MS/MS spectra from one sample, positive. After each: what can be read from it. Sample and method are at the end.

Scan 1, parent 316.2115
72.080,5 (C4H10N+)
81.069,11 (C6H9+)
84.080,19 (C5H10N+)
102.091,100 (C5H12NO+)
110.065,5
115.041,15 (C8H5N+•)
120.080,16
123.115,40 (C9H15+ (C7H15NO5 lost))
128.106,11 (C7H14NO+ (C9H16O4 lost))
129.103,31
130.086,6 (C6H12NO2+ (C10H18O3 lost))
159.112,15
240.135,8
316.209,22 (precursor)
Result: Ion C16H30NO5+, likely [M+H]+ of C16H29NO5; structure open. Class: Fatty Acyls. RT 2.7 min.
Ranked candidates for C16H29NO5 [M+H]+: 10% COC(=O)CCC(=O)OCCN1C(C)(C)CC(O)CC1(C)C; 4% CC1(C)CC(OC(=O)CCCC(=O)O)CC(C)(C)N1CCO (in silico); 4% COC(=O)CCC(=O)OC1CC(C)(C)N(CCO)C(C)(C)C1 (in silico); 82% something else

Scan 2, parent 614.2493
104.053,10 (C4H10NS+)
106.050,6 (C3H8NO3+)
120.080,14
185.091,8 (C8H13N2O3+)
203.104,8
206.099,23 (C12H16NS+)
207.098,17 (C7H15N2O5+)
213.087,10 (C9H13N2O4+)
231.098,8
249.123,9 (C13H17N2O3+)
251.121,100
252.125,16
253.119,5
277.119,17
279.116,40
280.118,5
300.120,7
318.130,8
336.140,6
378.166,7
408.158,21
409.161,5
Result: Ion C26H40N5O10S+, likely [M+H]+ of C26H39N5O10S; structure open. RT 3.1 min.
Ranked candidates for C26H39N5O10S [M+H]+: 16% CSCCC(N)C(=O)NC(Cc1ccccc1)C(=O)NC(CCC(=O)O)C(=O)NC(C(=O)NC(CO)C(=O)O)C(C)O (in silico); 84% something else

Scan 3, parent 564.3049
125.002,6
146.980,16 (C2H5NaO4P+)
184.072,100
185.075,6
359.264,7
360.263,5
381.245,7
505.231,19 (C25H39NaO7P+ (C3H9N lost))
564.312,7
Result: The ion is C28H48NNaO7P+. Class: Glycerophospholipids. RT 6.5 min.

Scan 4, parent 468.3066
86.097,5
104.106,20 (C5H14NO+)
124.999,9 (C2H6O4P+)
184.072,100 (C5H15NO4P+)
185.075,5
285.241,6 (C17H33O3+ (C5H14NO4P lost))
450.298,5 (C22H45NO6P+ (H2O lost))
468.307,14 (precursor)
Result: lysophosphatidylcholine; LPC 14:0; C22H46NO7P; [M+H]+. RT 6.4 min.

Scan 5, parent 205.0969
91.054,6 (C7H7+ (C4H6N2O2 lost))
115.054,20 (C9H7+ (C2H6N2O2 lost))
117.058,15
118.065,100 (C8H8N+ (*c1c[nH]c2ccccc12))
119.068,6
130.065,20 (C9H8N+ indolylmethyl (quinolinium))
132.080,32 (C9H10N+ (*Cc1c[nH]c2ccccc12))
142.064,27 (C10H8N+ (CH5NO2 lost))
143.072,54 (C10H9N+•)
144.080,48 (C10H10N+ (CH3NO2 lost))
146.059,97 (C9H8NO+ (C2H5NO lost))
147.063,6
159.091,15 (C10H11N2+ tryptophan immonium)
170.059,18 (C11H8NO+ (H2O + NH3 lost))
188.070,14 (C11H10NO2+ (NH3 lost))
Result: Putatively Tryptophan (C11H12N2O2, [M+H]+): NC(Cc1c[nH]c2ccccc12)C(=O)O. (Organoheterocyclic compounds > Indoles and derivatives). RT 1.0 min.

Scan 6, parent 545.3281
86.096,10 (C5H12N+)
141.101,6 (C7H13N2O+)
155.117,12 (C8H15N2O+)
173.128,6 (C8H17N2O2+)
183.112,12 (C9H15N2O2+)
200.138,100 (C9H18N3O2+)
201.125,12
201.138,11 (C13H17N2+)
205.117,14 (C8H17N2O4+)
228.133,39 (C10H18N3O3+)
229.136,5
318.201,6 (C14H28N3O5+)
341.217,10
Result: Ion C24H45N6O8+, likely [M+H]+ of C24H44N6O8; structure open. Class: Carboxylic acids and derivatives. RT 4.0 min.

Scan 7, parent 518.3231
86.095,5 (C5H12N+)
104.106,24 (C5H14NO+)
124.998,6
184.072,100 (C5H15NO4P+)
185.075,8
500.311,5 (C26H47NO6P+ (H2O lost))
518.322,17 (precursor)
Result: LPC 18:3, C26H48NO7P, [M+H]+; lysophosphatidylcholine by its class-specific fragments. RT 6.6 min.

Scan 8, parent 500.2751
79.057,5
91.052,7
93.068,5
95.085,5 (C7H11+)
104.107,8 (C5H14NO+)
105.068,7
107.083,8
117.070,7 (C9H9+)
119.085,11 (C9H11+)
129.053,15 (C6H9O3+)
131.083,21
133.102,6
135.115,11 (C10H15+)
145.101,20 (C11H13+)
147.116,6 (C11H15+)
159.115,8 (C12H15+)
161.130,8
171.118,6
184.071,18
328.260,14 (C22H34NO+ (C3H9O6P lost))
359.256,100 (C23H35O3+ (C2H8NO4P lost))
360.259,23
Result: The ion is C25H43NO7P+. Class: Glycerophospholipids. RT 6.4 min.

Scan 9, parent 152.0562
82.039,8 (C3H4N3+ (C2H2N2O lost))
107.035,11 (C4H3N4+ (CH3NO lost))
110.035,38 (C4H4N3O+ (CH2N2 lost))
113.017,6
128.045,8
134.048,5
135.030,100 (C5H3N4O+ (NH3 lost))
136.016,8
136.030,9
152.057,22 (precursor)
Result: The ion is C5H6N5O+. Class: Imidazopyrimidines. RT 0.4 min.

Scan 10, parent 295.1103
85.011,32 (C4H5S+)
102.037,43 (C4H8NS+ (C10H11NO3 lost))
120.080,100
121.084,11
146.095,35 (C10H12N+ (C4H7NO3S lost))
147.100,4
149.056,4
166.085,15 (C9H12NO2+ (C5H7NOS lost))
172.074,4 (C11H10NO+ (C3H9NO2S lost))
178.069,5
192.100,16 (C11H14NO2+ (C3H5NOS lost))
206.062,15 (C11H12NOS+ (C3H7NO2 lost))
Result: Ion C14H19N2O3S+, likely [M+H]+ of C14H18N2O3S; structure open. Class: Carboxylic acids and derivatives. RT 3.8 min.
Ranked candidates for C14H18N2O3S [M+H]+: 20% CC1NC(C(=O)NC(Cc2ccccc2)C(=O)O)CS1; 80% something else

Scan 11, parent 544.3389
88.038,6 (C3H6NO2+)
95.085,4 (C7H11+)
98.984,9 (H4O4P+)
104.106,7 (C5H14NO+)
106.050,4 (C3H8NO3+)
124.999,6 (C2H6O4P+)
131.086,5 (C10H11+)
133.100,5 (C10H13+)
155.008,5
173.020,12 (C3H10O6P+)
184.073,100 (C5H15NO4P+)
185.076,7
203.180,10 (C15H23+)
269.225,6 (C20H29+)
287.237,6 (C20H31O+)
361.271,42 (C23H37O3+ (C5H14NO4P lost))
362.277,11
374.266,7 (C23H36NO3+ (C5H15O4P lost))
542.324,8
Result: [M+H]+ of LPC 20:4, C28H50NO7P (rule-based lipid annotation). RT 6.7 min.

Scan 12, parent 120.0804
77.039,8 (C6H5+ (C2H5N lost))
91.054,45 (C7H7+ (CH3N lost))
92.058,4
93.070,5 (C7H9+ (HCN lost))
95.049,9
102.046,10
103.054,100 (C8H7+ (NH3 lost))
104.057,11
105.044,18
118.064,14
120.081,14
Result: The ion is C8H10N+. RT 0.5 min.

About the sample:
Source given for the study: food metagenome
Instrument: maXis
Sample metadata: method: C18 RP-UHPLC, positive mode, Bruker maXis Impact; food type: Catfish_cooked_NS_as_to_cooking_method; material: african catfish; extract: ethanol; setting: food
Dataset: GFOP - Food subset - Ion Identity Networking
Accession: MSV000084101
